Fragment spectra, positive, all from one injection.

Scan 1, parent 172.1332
59.0498	5.4 C3H7O+
67.0548	65.9 C5H7+
72.0447	5.2
73.0475	8.7
81.0704	6.7 C6H9+
83.0861	9.2 C6H11+
89.0712	4.2
91.0583	7.4
95.0860	6.1 C7H11+
109.1015	100.0 C8H13+
119.0857	7.5 C9H11+
137.0958	4.2 C9H13O+
148.9769	5.0
155.1066	5.9 C9H15O2+
Assignment: Ion formula C9H18NO2+; adduct and structure open. RT 4.8 min.

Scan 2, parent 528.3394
70.0657	100.0 C4H8N+
72.0814	21.9 C4H10N+
84.0813	4.2 C5H10N+
86.0969	66.4 C5H12N+
129.1019	3.8
136.0751	4.3
173.1281	4.5 C8H17N2O2+
183.1129	14.0 C9H15N2O2+
201.1231	5.3 C9H17N2O3+
215.1390	80.2 C10H19N2O3+
216.8437	21.6
229.1546	8.8 C11H21N2O3+
303.3197	5.0
347.0328	3.7
Assignment: Likely formula C25H45N5O7 ([M+H]+, ion C25H46N5O7+). Likely class: Polypeptides. RT 4.8 min.

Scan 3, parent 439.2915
70.0657	100.0 C4H8N+
86.0969	68.7 C5H12N+
116.0709	24.7 C5H10NO2+
126.0551	5.9 C6H8NO2+
173.1279	7.8 C8H17N2O2+
183.1492	67.6 C10H19N2O+
211.1441	72.4 C11H19N2O2+
216.8208	5.3
216.8465	17.0
229.1555	13.8 C11H21N2O3+
303.3400	4.6
324.2278	8.1
326.2079	3.9
439.2896	3.9 C22H39N4O5+ precursor
Assignment: Likely formula C22H38N4O5 ([M+H]+, ion C22H39N4O5+). Likely class: Polypeptides. RT 4.9 min.
Ranked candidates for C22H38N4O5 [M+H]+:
  4% CC(C)CC(N)C(=O)N1CCCC1C(=O)N1CCCC1C(=O)NC(CC(C)C)C(=O)O
  4% CCC(C)C(NC(=O)C1CCCN1C(=O)C1CCCN1C(=O)C(N)CC(C)C)C(=O)O (in silico)
  3% CCC(C)C(N)C(=O)N1CCCC1C(=O)N1CCCC1C(=O)NC(C(=O)O)C(C)CC (in silico)
  3% CCC(C)C(N)C(=O)N1CCCC1C(=O)N1CCCC1C(=O)NC(CC(C)C)C(=O)O (in silico)
  86% not listed

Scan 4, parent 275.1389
197.0839	3.8
200.0944	5.5
201.1026	5.6 C12H13N2O+
212.1068	23.2 C14H14NO+
227.0809	4.6
228.0890	45.0 C13H12N2O2+•
229.0972	54.3 C13H13N2O2+
229.1334	13.7 C14H17N2O+
239.1179	5.8 C15H15N2O+
240.1023	4.2 C15H14NO2+
241.0959	3.7
242.1048	66.0 C14H14N2O2+•
257.1283	100.0 C15H17N2O2+
275.1391	16.8 C15H19N2O3+ precursor
Assignment: Likely formula C15H18N2O3 ([M+H]+, ion C15H19N2O3+). RT 4.9 min.

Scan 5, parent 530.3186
70.0657	100.0 C4H8N+
72.0813	16.3 C4H10N+
74.0605	5.1 C3H8NO+
86.0970	25.8 C5H12N+
120.0806	4.9 C8H10N+
157.1337	5.5 C8H17N2O+
171.1126	16.6 C8H15N2O2+
173.1283	11.6 C8H17N2O2+
185.1283	9.4 C9H17N2O2+
199.1075	18.8 C9H15N2O3+
215.1394	3.7
233.1493	13.4 C10H21N2O4+
247.1100	18.6
330.2022	19.7 C15H28N3O5+
Assignment: Likely formula C24H43N5O8 ([M+H]+, ion C24H44N5O8+). RT 4.9 min.

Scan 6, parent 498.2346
70.0657	32.3 C4H8N+
72.0814	8.4 C4H10N+
86.0969	30.1 C5H12N+
116.0708	7.7 C5H10NO2+
120.0810	100.0 C8H10N+
136.0758	7.8 C8H10NO+
175.0862	6.6 C10H11N2O+
217.0527	28.2
217.0977	13.6 C12H13N2O2+
228.0646	6.8
234.1242	7.9 C12H16N3O2+
245.0923	10.1 C13H13N2O3+
262.1189	16.9 C13H16N3O3+
303.3206	9.0
Assignment: Likely formula C25H31N5O6 ([M+H]+, ion C25H32N5O6+). RT 4.9 min.

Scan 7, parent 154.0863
108.0811	11.7 C7H10N+
130.9820	11.8
136.0757	100.0 C8H10NO+
154.0862	28.1 C8H12NO2+ precursor
Assignment: Likely formula C8H11NO2 ([M+H]+, ion C8H12NO2+). RT 4.9 min.
Ranked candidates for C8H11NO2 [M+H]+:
  7% 1-[5-(hydroxymethyl)-1H-pyrrol-2-yl]propan-1-one, CCC(=O)c1ccc(CO)[nH]1
  4% 4-(1H-pyrrol-2-yl)butanoic acid, O=C(O)CCCc1ccc[nH]1
  89% not listed

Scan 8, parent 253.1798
69.0342	8.1 C4H5O+
69.0707	6.2 C5H9+
81.0706	7.2 C6H9+
85.0655	10.4 C5H9O+
93.0704	5.6 C7H9+
95.0860	5.5 C7H11+
97.0652	7.5 C6H9O+
99.0811	7.4 C6H11O+
107.0861	7.4 C8H11+
111.0808	17.4 C7H11O+
125.0963	100.0 C8H13O+
177.1274	5.4 C12H17O+
197.1170	7.6 C11H17O3+
235.1696	7.0 C15H23O2+
Assignment: Ion formula C15H25O3+; adduct and structure open. RT 4.9 min.

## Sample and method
Species: Mastigocladus laminosus SAG 4.840
Acquired on: Q Exactive HF
Setting: shaking flask culture
Extract: solid phase extraction
Material: culture supernatant
Project: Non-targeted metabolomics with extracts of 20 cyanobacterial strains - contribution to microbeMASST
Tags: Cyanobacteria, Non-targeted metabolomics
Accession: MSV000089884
